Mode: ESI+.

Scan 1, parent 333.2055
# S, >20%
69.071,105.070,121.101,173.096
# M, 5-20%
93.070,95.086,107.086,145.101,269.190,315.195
C20H29O4+; most likely C20H28O4 as [M+H]+. No structure assigned. Energy setting: 27.5.
Assigned peaks: m/z 69.071 C5H9+; m/z 93.070 C7H9+; m/z 95.086 C7H11+; m/z 105.070 C8H9+; m/z 107.086 C8H11+; m/z 121.101 C9H13+; m/z 145.101 C11H13+; m/z 173.096 C12H13O+; m/z 269.190 C19H25O+ (CH2O2 + H2O lost); m/z 315.195 C20H27O3+ (H2O lost)

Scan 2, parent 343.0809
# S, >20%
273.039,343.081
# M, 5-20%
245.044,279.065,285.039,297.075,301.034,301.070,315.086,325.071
C18H15O7+; most likely C18H14O7 as [M+H]+. No structure assigned. Energy setting: 27.5.
Assigned peaks: m/z 245.044 C13H9O5+ (C5H6O2 lost); m/z 273.039 C14H9O6+ (C4H6O lost); m/z 279.065 C17H11O4+ (CH2O2 + H2O lost); m/z 285.039 C15H9O6+ (C3H6O lost); m/z 297.075 C17H13O5+ (CH2O2 lost); m/z 301.034 C15H9O7+ (C3H6 lost); m/z 301.070 C16H13O6+ (C2H2O lost); m/z 315.086 C17H15O6+ (CO lost); m/z 325.071 C18H13O6+ (H2O lost); m/z 343.081 precursor

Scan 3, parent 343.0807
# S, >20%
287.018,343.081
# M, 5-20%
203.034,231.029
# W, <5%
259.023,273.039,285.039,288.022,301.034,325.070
Ion formula C18H15O7+; adduct and structure open. Energy setting: 27.5.
Assigned peaks: m/z 203.034 C11H7O4+; m/z 231.029 C12H7O5+; m/z 301.034 C15H9O7+ (C3H6 lost); m/z 343.081 precursor

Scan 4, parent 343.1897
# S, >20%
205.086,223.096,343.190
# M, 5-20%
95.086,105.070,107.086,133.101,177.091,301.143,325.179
Ion formula C21H27O4+; adduct and structure open. Energy setting: 27.5.
Assigned peaks: m/z 95.086 C7H11+; m/z 105.070 C8H9+; m/z 107.086 C8H11+; m/z 133.101 C10H13+; m/z 177.091 C11H13O2+; m/z 205.086 C12H13O3+; m/z 223.096 C12H15O4+; m/z 301.143 C18H21O4+ (C3H6 lost); m/z 325.179 C21H25O3+ (H2O lost); m/z 343.190 precursor

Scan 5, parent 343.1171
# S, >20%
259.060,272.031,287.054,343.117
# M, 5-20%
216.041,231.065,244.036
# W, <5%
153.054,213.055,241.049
C19H19O6+; most likely C19H18O6 as [M+H]+. No structure assigned. Class: Benzopyrans. Energy setting: 27.5.
Assigned peaks: m/z 213.055 C13H9O3+; m/z 231.065 C13H11O4+; m/z 241.049 C14H9O4+; m/z 259.060 C14H11O5+ (C5H8O lost); m/z 272.031 C14H8O6+•; m/z 287.054 C15H11O6+ (C4H8 lost); m/z 343.117 precursor

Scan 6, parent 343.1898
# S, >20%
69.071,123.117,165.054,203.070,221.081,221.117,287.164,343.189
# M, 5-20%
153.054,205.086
Ion formula C21H27O4+; adduct and structure open. Energy setting: 27.5.
Assigned peaks: m/z 69.071 C5H9+; m/z 123.117 C9H15+; m/z 153.054 C8H9O3+; m/z 165.054 C9H9O3+; m/z 203.070 C12H11O3+; m/z 205.086 C12H13O3+; m/z 221.081 C12H13O4+; m/z 221.117 C13H17O3+; m/z 287.164 C18H23O3+ (C3H4O lost); m/z 343.189 precursor

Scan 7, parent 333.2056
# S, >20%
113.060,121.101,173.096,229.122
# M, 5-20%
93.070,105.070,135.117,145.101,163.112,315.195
Ion formula C20H29O4+; adduct and structure open. Energy setting: 27.5.
Assigned peaks: m/z 93.070 C7H9+; m/z 105.070 C8H9+; m/z 113.060 C6H9O2+; m/z 121.101 C9H13+; m/z 135.117 C10H15+; m/z 145.101 C11H13+; m/z 163.112 C11H15O+; m/z 173.096 C12H13O+; m/z 229.122 C15H17O2+; m/z 315.195 C20H27O3+ (H2O lost)

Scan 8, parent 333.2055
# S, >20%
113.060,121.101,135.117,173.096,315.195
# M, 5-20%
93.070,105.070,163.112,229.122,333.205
Ion formula C20H29O4+; adduct and structure open. Energy setting: 27.5.
Assigned peaks: m/z 93.070 C7H9+; m/z 105.070 C8H9+; m/z 113.060 C6H9O2+; m/z 121.101 C9H13+; m/z 135.117 C10H15+; m/z 163.112 C11H15O+; m/z 173.096 C12H13O+; m/z 229.122 C15H17O2+; m/z 315.195 C20H27O3+ (H2O lost); m/z 333.205 precursor

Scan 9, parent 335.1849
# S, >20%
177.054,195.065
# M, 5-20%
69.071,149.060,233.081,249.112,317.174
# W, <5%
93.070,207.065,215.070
Ion formula C19H27O5+; adduct and structure open. Energy setting: 27.5.
Assigned peaks: m/z 69.071 C5H9+; m/z 93.070 C7H9+; m/z 149.060 C9H9O2+; m/z 177.054 C10H9O3+; m/z 195.065 C10H11O4+; m/z 233.081 C13H13O4+; m/z 249.112 C14H17O4+ (C5H10O lost); m/z 317.174 C19H25O4+ (H2O lost)

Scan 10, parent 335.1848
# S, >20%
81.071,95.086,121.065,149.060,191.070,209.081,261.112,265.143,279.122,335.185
Ion formula C19H27O5+; adduct and structure open. Energy setting: 27.5.
Assigned peaks: m/z 81.071 C6H9+; m/z 95.086 C7H11+; m/z 121.065 C8H9O+; m/z 149.060 C9H9O2+; m/z 191.070 C11H11O3+; m/z 209.081 C11H13O4+; m/z 261.112 C15H17O4+ (C4H10O lost); m/z 265.143 C15H21O4+ (C4H6O lost); m/z 279.122 C15H19O5+ (C4H8 lost); m/z 335.185 precursor

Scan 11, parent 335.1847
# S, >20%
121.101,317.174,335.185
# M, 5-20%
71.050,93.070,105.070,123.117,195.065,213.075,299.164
Ion formula C19H27O5+; adduct and structure open. Energy setting: 27.5.
Assigned peaks: m/z 71.050 C4H7O+; m/z 93.070 C7H9+; m/z 105.070 C8H9+; m/z 121.101 C9H13+; m/z 123.117 C9H15+; m/z 195.065 C10H11O4+; m/z 299.164 C19H23O3+ (2 H2O lost); m/z 317.174 C19H25O4+ (H2O lost); m/z 335.185 precursor

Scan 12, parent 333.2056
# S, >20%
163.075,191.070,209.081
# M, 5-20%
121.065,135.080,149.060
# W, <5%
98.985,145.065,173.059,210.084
Ion formula C20H29O4+; adduct and structure open. Energy setting: 27.5.
Assigned peaks: m/z 121.065 C8H9O+; m/z 135.080 C9H11O+; m/z 149.060 C9H9O2+; m/z 163.075 C10H11O2+; m/z 173.059 C11H9O2+; m/z 191.070 C11H11O3+; m/z 209.081 C11H13O4+

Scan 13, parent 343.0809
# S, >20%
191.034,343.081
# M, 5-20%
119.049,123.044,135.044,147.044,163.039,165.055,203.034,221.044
C18H15O7+; most likely C18H14O7 as [M+H]+. No structure assigned. Energy setting: 27.5.
Assigned peaks: m/z 119.049 C8H7O+; m/z 123.044 C7H7O2+; m/z 135.044 C8H7O2+; m/z 147.044 C9H7O2+; m/z 163.039 C9H7O3+; m/z 165.055 C9H9O3+; m/z 191.034 C10H7O4+; m/z 203.034 C11H7O4+; m/z 221.044 C11H9O5+; m/z 343.081 precursor
Structure candidates for C18H14O7 [M+H]+, most likely first: 0.14 O=c1ccc2c(O)cc3c(c2o1)CC(O)C(c1ccc(O)c(O)c1)O3; 0.10 Phyllocoumarin, O=c1ccc2c3c(c(O)cc2o1)CC(O)C(c1ccc(O)c(O)c1)O3; 0.76 other

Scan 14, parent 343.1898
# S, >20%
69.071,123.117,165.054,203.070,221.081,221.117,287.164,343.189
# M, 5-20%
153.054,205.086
Ion formula C21H27O4+; adduct and structure open. Energy setting: 27.5.
Assigned peaks: m/z 69.071 C5H9+; m/z 123.117 C9H15+; m/z 153.054 C8H9O3+; m/z 165.054 C9H9O3+; m/z 203.070 C12H11O3+; m/z 205.086 C12H13O3+; m/z 221.081 C12H13O4+; m/z 221.117 C13H17O3+; m/z 287.164 C18H23O3+ (C3H4O lost); m/z 343.189 precursor

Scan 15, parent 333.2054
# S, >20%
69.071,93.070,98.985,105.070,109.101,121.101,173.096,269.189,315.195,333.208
C20H29O4+; most likely C20H28O4 as [M+H]+. No structure assigned. Energy setting: 27.5.
Assigned peaks: m/z 69.071 C5H9+; m/z 93.070 C7H9+; m/z 105.070 C8H9+; m/z 109.101 C8H13+; m/z 121.101 C9H13+; m/z 173.096 C12H13O+; m/z 269.189 C19H25O+ (CH2O2 + H2O lost); m/z 315.195 C20H27O3+ (H2O lost); m/z 333.208 precursor

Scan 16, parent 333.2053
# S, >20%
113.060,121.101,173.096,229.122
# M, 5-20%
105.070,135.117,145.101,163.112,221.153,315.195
Ion formula C20H29O4+; adduct and structure open. Energy setting: 27.5.
Assigned peaks: m/z 105.070 C8H9+; m/z 113.060 C6H9O2+; m/z 121.101 C9H13+; m/z 135.117 C10H15+; m/z 145.101 C11H13+; m/z 163.112 C11H15O+; m/z 173.096 C12H13O+; m/z 221.153 C14H21O2+; m/z 229.122 C15H17O2+; m/z 315.195 C20H27O3+ (H2O lost)

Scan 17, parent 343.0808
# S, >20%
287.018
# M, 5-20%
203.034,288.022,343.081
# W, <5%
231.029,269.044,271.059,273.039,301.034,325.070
Ion formula C18H15O7+; adduct and structure open. Energy setting: 27.5.
Assigned peaks: m/z 203.034 C11H7O4+; m/z 231.029 C12H7O5+; m/z 269.044 C15H9O5+ (C3H6O2 lost); m/z 343.081 precursor

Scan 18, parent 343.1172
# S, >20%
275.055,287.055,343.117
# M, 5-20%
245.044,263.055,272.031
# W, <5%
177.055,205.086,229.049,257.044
C19H19O6+; most likely C19H18O6 as [M+H]+. No structure assigned. Energy setting: 27.5.
Assigned peaks: m/z 177.055 C10H9O3+; m/z 205.086 C12H13O3+; m/z 229.049 C13H9O4+; m/z 245.044 C13H9O5+ (C6H10O lost); m/z 263.055 C13H11O6+ (C6H8 lost); m/z 275.055 C14H11O6+ (C5H8 lost); m/z 287.055 C15H11O6+ (C4H8 lost); m/z 343.117 precursor
Structure candidates for C19H18O6 [M+H]+, most likely first: 0.16 1,4,6-Trihydroxy-5-methoxy-7-prenylxanthone, COc1c(O)c(CC=C(C)C)cc2c(=O)c3c(O)ccc(O)c3oc12; 0.11 COc1c(C=CC(C)C)cc(O)c2oc3cc(O)cc(O)c3c(=O)c12; 0.06 COc1cc2oc3c(O)ccc(O)c3c(=O)c2c(O)c1CC=C(C)C; 0.03 COc1cc(O)c2c(=O)c3c(CC=C(C)C)cc(O)c(O)c3oc2c1; 0.64 other

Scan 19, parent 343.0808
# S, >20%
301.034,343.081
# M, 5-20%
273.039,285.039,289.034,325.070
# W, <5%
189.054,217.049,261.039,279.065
C18H15O7+; most likely C18H14O7 as [M+H]+. No structure assigned. Energy setting: 27.5.
Assigned peaks: m/z 189.054 C11H9O3+; m/z 217.049 C12H9O4+; m/z 261.039 C13H9O6+ (C5H6O lost); m/z 273.039 C14H9O6+ (C4H6O lost); m/z 279.065 C17H11O4+ (CH2O2 + H2O lost); m/z 285.039 C15H9O6+ (C3H6O lost); m/z 289.034 C14H9O7+ (C4H6 lost); m/z 301.034 C15H9O7+ (C3H6 lost); m/z 325.070 C18H13O6+ (H2O lost); m/z 343.081 precursor
Structure candidates for C18H14O7 [M+H]+, most likely first: 0.17 CC1(C)C=Cc2c(c(O)c3oc4c(O)ccc(O)c4c(=O)c3c2O)O1; 0.05 CC1(C)C=Cc2c(c(O)c(O)c3oc4cc(O)cc(O)c4c(=O)c23)O1 (in silico); 0.78 other

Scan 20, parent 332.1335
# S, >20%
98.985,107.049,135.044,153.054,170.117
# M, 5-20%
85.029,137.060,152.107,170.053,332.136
Ion formula C14H22NO8+; adduct and structure open. Class: Organooxygen compounds. Energy setting: 27.5.
Assigned peaks: m/z 85.029 C4H5O2+; m/z 107.049 C7H7O+; m/z 135.044 C8H7O2+; m/z 137.060 C8H9O2+; m/z 152.107 C9H14NO+; m/z 153.054 C8H9O3+; m/z 170.117 C9H16NO2+; m/z 332.136 precursor

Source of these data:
Source given for the study: Hypericum longistylum
Mass spectrometer: Q Exactive
Study: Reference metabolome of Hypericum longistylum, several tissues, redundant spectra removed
